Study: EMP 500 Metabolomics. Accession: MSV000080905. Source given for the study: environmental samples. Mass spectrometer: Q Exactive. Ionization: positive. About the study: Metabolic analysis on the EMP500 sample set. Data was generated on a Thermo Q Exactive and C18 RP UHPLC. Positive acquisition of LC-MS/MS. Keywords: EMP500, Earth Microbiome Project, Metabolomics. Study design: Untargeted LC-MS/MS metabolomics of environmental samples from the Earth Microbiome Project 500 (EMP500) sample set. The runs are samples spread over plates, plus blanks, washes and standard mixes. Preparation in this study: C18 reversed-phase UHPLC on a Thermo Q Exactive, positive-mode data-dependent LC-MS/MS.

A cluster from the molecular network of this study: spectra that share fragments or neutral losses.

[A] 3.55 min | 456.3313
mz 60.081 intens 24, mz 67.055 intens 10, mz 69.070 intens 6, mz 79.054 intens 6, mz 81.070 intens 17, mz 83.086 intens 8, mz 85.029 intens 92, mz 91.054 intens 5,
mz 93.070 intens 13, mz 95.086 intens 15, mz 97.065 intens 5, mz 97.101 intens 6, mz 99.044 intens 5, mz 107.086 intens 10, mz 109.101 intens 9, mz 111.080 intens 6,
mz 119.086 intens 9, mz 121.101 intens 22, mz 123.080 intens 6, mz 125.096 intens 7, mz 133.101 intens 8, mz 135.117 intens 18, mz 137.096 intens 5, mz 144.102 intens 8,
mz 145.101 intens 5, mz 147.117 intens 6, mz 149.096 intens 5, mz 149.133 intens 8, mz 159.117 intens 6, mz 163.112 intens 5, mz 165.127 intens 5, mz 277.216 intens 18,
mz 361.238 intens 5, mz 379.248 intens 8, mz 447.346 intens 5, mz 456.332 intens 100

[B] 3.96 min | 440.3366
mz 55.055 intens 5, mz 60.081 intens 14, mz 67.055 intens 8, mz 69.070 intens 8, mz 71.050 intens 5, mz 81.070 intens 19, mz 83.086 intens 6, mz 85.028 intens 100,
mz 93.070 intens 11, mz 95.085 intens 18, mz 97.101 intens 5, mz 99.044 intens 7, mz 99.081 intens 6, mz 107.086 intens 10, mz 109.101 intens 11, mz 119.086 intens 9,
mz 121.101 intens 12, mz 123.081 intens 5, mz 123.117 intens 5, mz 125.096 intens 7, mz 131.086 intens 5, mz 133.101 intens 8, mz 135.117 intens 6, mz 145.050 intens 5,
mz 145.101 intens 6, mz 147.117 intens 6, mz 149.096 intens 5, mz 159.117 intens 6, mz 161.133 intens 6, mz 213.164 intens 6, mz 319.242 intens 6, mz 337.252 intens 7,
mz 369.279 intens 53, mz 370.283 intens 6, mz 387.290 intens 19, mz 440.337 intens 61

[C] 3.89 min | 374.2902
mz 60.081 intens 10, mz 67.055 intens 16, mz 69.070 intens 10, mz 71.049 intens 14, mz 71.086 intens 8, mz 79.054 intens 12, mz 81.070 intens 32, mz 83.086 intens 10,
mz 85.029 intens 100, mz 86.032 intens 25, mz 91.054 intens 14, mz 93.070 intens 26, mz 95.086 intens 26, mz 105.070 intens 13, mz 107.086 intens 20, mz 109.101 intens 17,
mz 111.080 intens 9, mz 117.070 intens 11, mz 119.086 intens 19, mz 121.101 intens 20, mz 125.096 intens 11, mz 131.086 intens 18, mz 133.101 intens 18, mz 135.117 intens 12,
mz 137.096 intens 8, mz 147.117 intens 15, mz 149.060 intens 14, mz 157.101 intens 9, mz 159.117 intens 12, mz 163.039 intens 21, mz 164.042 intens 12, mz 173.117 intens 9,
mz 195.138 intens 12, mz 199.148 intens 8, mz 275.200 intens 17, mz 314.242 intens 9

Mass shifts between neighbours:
A vs B: delta m/z 15.995, +O
A vs C: delta m/z 82.041, +C5H6O

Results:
A: Peaks explained: 85.029 C4H5O2+, 60.081 C3H10N+. Level 3: CAR 18:2;O2 | C25H45NO6 | [M+H]+.
B: Fragments: 387.290 C25H39O3+, 369.279 C25H37O2+, 95.085 C7H11+, 85.028 C4H5O2+, 81.070 C6H9+, 60.081 C3H10N+. Level 3: CAR 18:2;O | C25H45NO5 | [M+H]+. Only the carbons, unsaturation and extra oxygens of the chain are known.
C: Main product ions: 93.070 C7H9+, 85.029 C4H5O2+, 81.070 C6H9+. Fragments are those of a acylcarnitine. Mass fits CAR 13:0;O, C20H39NO5, as [M+H]+. The places of the oxygens and of any double bond are not determined.
